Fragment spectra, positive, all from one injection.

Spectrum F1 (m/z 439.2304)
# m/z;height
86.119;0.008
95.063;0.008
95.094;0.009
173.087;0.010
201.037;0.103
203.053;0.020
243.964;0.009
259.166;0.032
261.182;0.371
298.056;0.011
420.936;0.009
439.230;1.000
Likely formula C21H36O8 ([M+Na]+, ion C21H36NaO8+). (p = 0.98). RT 4.7 min.
Peaks: 201.037: C6H10NaO6+; 203.053: C6H12NaO6+; 259.166: C15H24NaO2+; 261.182: C15H26NaO2+; 439.230: precursor

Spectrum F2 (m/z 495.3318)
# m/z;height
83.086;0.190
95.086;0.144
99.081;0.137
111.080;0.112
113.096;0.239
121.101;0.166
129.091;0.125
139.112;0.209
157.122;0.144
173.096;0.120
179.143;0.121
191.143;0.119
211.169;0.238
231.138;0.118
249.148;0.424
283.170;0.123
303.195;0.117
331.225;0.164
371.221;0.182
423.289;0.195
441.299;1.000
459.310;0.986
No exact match. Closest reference: Ecdysterone, CC(C)(O)CCC(O)C(C)(O)C1CCC2(O)C3=C(CCC12C)C1(C)CC(O)C(O)CC1C(=O)C3 ([M+H]+ 481.3160), shifted by +14.0157 (+CH2). 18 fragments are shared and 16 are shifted. So [M+H]+ of C28H46O7. Treat the relationship as a lead only. RT 4.7 min.
Peaks: 83.086: C6H11+; 95.086: C7H11+; 99.081: C6H11O+; 111.080: C7H11O+; 113.096: C7H13O+; 121.101: C9H13+; 139.112: C9H15O+; 157.122: C9H17O2+; 173.096: C12H13O+; 179.143: C12H19O+; 191.143: C13H19O+; 231.138: C15H19O2+; 249.148: C15H21O3+; 303.195: C19H27O3+; 423.289: C28H39O3+ (loss of H8O4); 441.299: C28H41O4+ (loss of 3 H2O); 459.310: C28H43O5+ (loss of 2 H2O)

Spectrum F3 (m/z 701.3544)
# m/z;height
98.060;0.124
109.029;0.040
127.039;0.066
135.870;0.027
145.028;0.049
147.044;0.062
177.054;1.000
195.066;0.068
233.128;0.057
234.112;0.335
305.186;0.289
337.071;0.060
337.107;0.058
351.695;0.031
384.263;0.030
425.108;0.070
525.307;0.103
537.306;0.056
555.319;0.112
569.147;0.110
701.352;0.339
Likely formula C39H48N4O8 ([M+H]+, ion C39H49N4O8+). (p = 0.98). RT 4.7 min.
Peaks: 98.060: C5H8NO+; 109.029: C6H5O2+; 127.039: C6H7O3+; 145.028: C9H5O2+; 147.044: C9H7O2+; 177.054: C10H9O3+; 195.066: C10H11O4+; 233.128: C13H17N2O2+; 234.112: C13H16NO3+; 305.186: C17H25N2O3+; 337.107: C20H17O5+; 425.108: C20H17N4O7+; 525.307: C29H41N4O5+; 537.306: C30H41N4O5+; 555.319: C30H43N4O6+; 701.352: precursor
Possible structures for C39H48N4O8 [M+H]+ (probability): COc1cc(C=CC(=O)NCCCNCCCCN(CCCNC(=O)C=Cc2ccc(O)c(OC)c2)C(=O)C=Cc2ccc(O)cc2)ccc1O 48%; other 52%

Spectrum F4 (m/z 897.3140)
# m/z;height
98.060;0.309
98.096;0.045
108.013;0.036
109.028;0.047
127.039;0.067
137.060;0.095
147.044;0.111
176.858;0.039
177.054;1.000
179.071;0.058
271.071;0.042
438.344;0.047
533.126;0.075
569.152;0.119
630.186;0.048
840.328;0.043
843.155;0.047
Unknown. RT 4.7 min.

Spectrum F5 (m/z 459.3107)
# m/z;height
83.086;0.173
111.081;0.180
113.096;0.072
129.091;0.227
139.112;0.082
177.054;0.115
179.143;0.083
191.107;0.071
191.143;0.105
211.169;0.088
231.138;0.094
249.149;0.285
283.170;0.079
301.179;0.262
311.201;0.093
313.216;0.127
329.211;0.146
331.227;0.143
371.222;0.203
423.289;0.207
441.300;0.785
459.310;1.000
The ion is C28H43O5+. Likely class: Steroids and steroid derivatives. (p = 0.99). RT 4.7 min.
Peaks: 83.086: C6H11+; 111.081: C7H11O+; 113.096: C7H13O+; 129.091: C7H13O2+; 139.112: C9H15O+; 177.054: C10H9O3+; 179.143: C12H19O+; 191.107: C12H15O2+; 191.143: C13H19O+; 211.169: C13H23O2+; 231.138: C15H19O2+; 249.149: C15H21O3+; 283.170: C19H23O2+; 301.179: C19H25O3+; 311.201: C21H27O2+; 313.216: C21H29O2+; 329.211: C21H29O3+; 331.227: C21H31O3+; 371.222: C23H31O4+ (loss of C5H12O); 423.289: C28H39O3+ (loss of 2 H2O); 441.300: C28H41O4+ (loss of H2O); 459.310: precursor

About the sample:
Source: Siderasis fuscata
Mass spectrometer: Orbitrap Fusion
Material: leaf
Setting: botanical garden, adult live plants
Project: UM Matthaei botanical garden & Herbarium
